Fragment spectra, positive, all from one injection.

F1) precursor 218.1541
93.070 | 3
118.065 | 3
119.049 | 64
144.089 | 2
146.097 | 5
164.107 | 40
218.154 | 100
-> Ion C14H20NO+, likely [M+H]+ of C14H19NO; structure open. Likely class: Benzene and substituted derivatives. tR 9.6 min.

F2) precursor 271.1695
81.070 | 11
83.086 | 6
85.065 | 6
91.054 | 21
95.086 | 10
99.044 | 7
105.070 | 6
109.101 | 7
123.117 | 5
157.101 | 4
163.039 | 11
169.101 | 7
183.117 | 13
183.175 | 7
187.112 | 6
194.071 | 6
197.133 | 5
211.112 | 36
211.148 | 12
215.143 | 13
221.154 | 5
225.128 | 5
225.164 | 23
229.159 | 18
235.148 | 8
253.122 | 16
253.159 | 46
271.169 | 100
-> Ion formula C18H23O2+; adduct and structure open. tR 9.9 min.

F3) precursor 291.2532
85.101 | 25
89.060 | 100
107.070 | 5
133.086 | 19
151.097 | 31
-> Ion formula C16H35O4+; adduct and structure open. Likely class: Organooxygen compounds. tR 10.4 min.

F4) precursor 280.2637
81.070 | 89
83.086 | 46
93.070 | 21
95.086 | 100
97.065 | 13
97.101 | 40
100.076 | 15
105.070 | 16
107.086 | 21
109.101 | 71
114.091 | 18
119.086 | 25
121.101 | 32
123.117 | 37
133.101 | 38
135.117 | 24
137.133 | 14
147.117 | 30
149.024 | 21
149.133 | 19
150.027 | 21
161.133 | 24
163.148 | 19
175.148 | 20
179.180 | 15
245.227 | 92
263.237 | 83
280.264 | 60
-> Ion formula C18H34NO+; adduct and structure open. Likely class: Fatty Acyls. tR 10.7 min.

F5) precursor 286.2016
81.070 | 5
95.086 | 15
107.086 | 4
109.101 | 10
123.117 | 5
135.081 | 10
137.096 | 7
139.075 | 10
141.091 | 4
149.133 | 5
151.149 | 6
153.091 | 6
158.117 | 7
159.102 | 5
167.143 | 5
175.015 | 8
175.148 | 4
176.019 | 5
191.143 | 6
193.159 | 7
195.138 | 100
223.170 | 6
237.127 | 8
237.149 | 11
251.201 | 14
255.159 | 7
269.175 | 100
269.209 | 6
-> Ion formula C15H28NO4+; adduct and structure open. tR 9.9 min.

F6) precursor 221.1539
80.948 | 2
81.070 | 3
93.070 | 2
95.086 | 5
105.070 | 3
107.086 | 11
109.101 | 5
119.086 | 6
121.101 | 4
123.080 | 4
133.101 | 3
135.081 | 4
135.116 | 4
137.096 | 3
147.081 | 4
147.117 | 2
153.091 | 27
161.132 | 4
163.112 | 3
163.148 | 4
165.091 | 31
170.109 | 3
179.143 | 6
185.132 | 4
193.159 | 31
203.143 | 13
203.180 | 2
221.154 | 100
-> Ion C14H21O2+, likely [M+H]+ of C14H20O2; structure open. tR 10.6 min.

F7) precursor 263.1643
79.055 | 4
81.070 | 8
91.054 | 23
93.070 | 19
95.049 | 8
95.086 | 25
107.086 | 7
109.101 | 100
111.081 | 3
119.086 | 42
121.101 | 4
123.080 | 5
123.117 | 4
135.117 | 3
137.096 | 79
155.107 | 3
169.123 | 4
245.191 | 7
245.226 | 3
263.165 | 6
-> Ion formula C16H23O3+; adduct and structure open. tR 10.5 min.

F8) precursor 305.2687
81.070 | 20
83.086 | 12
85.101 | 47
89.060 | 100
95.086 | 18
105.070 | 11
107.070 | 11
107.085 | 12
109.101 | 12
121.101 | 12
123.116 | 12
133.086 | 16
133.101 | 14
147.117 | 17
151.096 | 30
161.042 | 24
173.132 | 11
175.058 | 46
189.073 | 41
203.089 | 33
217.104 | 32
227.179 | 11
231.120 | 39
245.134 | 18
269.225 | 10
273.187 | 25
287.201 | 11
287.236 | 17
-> Ion C17H37O4+, likely [M+H]+ of C17H36O4; structure open. Likely class: Organooxygen compounds. tR 10.8 min.
Structure candidates for C17H36O4 [M+H]+, most likely first: 27% 2-[2-(2-undecoxyethoxy)ethoxy]ethanol, CCCCCCCCCCCOCCOCCOCCO; 73% other

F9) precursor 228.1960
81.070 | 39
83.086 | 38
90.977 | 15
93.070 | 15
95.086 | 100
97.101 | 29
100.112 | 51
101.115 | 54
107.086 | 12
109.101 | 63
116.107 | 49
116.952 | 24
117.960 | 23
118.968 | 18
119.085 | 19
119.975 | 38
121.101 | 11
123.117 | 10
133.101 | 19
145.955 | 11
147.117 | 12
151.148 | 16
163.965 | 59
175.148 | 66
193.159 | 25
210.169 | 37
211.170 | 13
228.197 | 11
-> Ion formula C13H26NO2+; adduct and structure open. tR 10.3 min.

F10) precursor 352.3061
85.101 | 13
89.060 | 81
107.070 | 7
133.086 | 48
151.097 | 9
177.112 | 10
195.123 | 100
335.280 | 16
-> Ion C18H42NO5+, likely [M+NH4]+ of C18H38O5; structure open. Likely class: Organooxygen compounds. tR 10.4 min.
Structure candidates for C18H38O5 [M+NH4]+, most likely first: 37% 2-[2-[2-(2-decoxyethoxy)ethoxy]ethoxy]ethanol, CCCCCCCCCCOCCOCCOCCOCCO; 5% 2-[2-[2-[2-(8-methylnonoxy)ethoxy]ethoxy]ethoxy]ethanol, CC(C)CCCCCCCOCCOCCOCCOCCO; 58% other

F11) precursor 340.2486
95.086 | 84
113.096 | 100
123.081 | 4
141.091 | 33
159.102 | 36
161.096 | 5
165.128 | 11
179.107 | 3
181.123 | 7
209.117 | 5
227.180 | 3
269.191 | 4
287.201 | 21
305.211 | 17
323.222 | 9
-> Ion C19H34NO4+, likely [M+NH4]+ of C19H30O4; structure open. tR 9.6 min.

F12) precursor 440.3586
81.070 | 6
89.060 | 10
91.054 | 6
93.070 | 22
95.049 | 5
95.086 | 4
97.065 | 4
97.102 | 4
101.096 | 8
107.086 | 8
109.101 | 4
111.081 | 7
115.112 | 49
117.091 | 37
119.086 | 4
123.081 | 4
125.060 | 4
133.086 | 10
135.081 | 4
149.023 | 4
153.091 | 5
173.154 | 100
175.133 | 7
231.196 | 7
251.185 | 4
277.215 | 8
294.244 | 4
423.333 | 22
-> Ion C22H50NO7+, likely [M+NH4]+ of C22H46O7; structure open. Likely class: Organooxygen compounds. tR 10.1 min.
Structure candidates for C22H46O7 [M+NH4]+, most likely first: 24% CCCCOCC(C)OCC(C)OCC(C)OCC(C)OCC(C)OCC(C)O; 7% CCCCOC(C)COC(C)COC(C)COC(C)COC(C)COC(C)CO; 69% other

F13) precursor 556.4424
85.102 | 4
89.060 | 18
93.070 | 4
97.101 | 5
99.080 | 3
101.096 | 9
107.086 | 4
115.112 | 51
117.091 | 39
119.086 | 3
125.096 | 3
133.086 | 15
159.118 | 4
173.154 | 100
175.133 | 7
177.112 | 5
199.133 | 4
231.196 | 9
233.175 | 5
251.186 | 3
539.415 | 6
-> Ion C28H62NO9+, likely [M+NH4]+ of C28H58O9; structure open. Likely class: Organooxygen compounds. tR 10.6 min.

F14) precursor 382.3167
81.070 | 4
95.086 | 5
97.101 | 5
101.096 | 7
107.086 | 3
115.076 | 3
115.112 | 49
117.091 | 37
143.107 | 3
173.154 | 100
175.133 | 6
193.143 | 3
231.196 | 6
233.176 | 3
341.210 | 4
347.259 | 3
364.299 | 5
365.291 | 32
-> Ion C19H44NO6+, likely [M+NH4]+ of C19H40O6; structure open. Likely class: Organooxygen compounds. tR 9.8 min.
Structure candidates for C19H40O6 [M+NH4]+, most likely first: 47% 5,8,11,14-tetramethyl-4,7,10,13,16-pentaoxaicosan-2-ol, CCCCOCC(C)OCC(C)OCC(C)OCC(C)OCC(C)O; 11% CCCCOC(C)COC(C)COC(C)COC(C)COC(C)CO; 9% CC(C)COC(C)COC(C)COC(C)COC(C)COC(C)CO; 33% other

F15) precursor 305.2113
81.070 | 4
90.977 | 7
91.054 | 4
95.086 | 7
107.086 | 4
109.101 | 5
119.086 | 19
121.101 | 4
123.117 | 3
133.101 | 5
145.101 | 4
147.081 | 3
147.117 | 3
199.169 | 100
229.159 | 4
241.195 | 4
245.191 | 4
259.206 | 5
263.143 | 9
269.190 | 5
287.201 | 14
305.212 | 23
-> Ion formula C19H29O3+; adduct and structure open. tR 10.2 min.

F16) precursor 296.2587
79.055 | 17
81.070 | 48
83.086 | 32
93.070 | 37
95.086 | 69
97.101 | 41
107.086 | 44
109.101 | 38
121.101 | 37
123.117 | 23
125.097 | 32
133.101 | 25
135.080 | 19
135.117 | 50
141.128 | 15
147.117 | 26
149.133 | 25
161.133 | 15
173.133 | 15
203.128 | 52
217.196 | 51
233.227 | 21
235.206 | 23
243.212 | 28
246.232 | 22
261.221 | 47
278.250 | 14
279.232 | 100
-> Ion formula C18H34NO2+; adduct and structure open. tR 10.6 min.

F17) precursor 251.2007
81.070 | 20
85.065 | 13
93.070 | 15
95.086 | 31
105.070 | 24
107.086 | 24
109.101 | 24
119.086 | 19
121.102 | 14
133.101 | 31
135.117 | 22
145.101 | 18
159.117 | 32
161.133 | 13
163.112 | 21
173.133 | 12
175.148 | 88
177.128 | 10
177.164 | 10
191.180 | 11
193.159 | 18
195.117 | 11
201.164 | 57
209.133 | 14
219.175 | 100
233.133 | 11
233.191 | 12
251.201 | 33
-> Ion formula C16H27O2+; adduct and structure open. tR 10.6 min.

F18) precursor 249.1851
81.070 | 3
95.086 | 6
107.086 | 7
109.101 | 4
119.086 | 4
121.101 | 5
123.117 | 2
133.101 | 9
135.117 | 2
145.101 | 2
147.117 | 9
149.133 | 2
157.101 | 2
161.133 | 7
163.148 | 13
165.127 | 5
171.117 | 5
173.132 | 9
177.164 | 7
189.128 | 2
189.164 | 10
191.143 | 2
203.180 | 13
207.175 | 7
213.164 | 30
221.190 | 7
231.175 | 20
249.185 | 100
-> Ion formula C16H25O2+; adduct and structure open. tR 10.1 min.

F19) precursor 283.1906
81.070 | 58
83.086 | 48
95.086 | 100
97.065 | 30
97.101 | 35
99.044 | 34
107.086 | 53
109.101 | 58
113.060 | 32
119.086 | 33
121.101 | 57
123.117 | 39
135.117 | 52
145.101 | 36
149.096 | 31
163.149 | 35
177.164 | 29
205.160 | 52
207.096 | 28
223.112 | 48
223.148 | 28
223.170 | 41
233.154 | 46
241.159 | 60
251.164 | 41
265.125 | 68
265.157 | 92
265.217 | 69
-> Ion formula C16H27O4+; adduct and structure open. tR 9.9 min.

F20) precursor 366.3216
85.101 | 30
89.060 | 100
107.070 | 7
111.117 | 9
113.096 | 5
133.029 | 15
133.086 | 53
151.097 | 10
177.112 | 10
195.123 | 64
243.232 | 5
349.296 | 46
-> Ion C19H44NO5+, likely [M+NH4]+ of C19H40O5; structure open. Likely class: Organooxygen compounds. tR 10.8 min.
Structure candidates for C19H40O5 [M+NH4]+, most likely first: 49% 2-[2-[2-(2-undecoxyethoxy)ethoxy]ethoxy]ethanol, CCCCCCCCCCCOCCOCCOCCOCCO; 51% other

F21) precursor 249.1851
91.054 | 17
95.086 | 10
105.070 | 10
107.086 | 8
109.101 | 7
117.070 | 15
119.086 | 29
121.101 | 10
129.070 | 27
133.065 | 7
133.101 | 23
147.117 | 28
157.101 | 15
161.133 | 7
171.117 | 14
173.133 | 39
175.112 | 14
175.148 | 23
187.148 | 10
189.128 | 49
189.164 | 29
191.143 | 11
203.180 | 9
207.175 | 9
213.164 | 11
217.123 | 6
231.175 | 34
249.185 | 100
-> Ion formula C16H25O2+; adduct and structure open. tR 9.8 min.

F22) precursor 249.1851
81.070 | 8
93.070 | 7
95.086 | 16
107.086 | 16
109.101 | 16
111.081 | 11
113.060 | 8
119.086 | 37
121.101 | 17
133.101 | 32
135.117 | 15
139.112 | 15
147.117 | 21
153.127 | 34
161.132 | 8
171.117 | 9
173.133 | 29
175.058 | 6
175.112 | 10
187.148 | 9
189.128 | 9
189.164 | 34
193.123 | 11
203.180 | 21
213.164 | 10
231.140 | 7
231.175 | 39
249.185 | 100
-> Ion formula C16H25O2+; adduct and structure open. tR 9.6 min.

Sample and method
Source given for the study: environmental samples
Acquired on: Q Exactive
Study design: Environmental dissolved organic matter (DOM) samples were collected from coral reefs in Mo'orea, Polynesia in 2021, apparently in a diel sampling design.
Setting: coral reef
Material: reef water dissolved organic matter
Project: Moorea2021 Diel PearlJam Recharge
Accession: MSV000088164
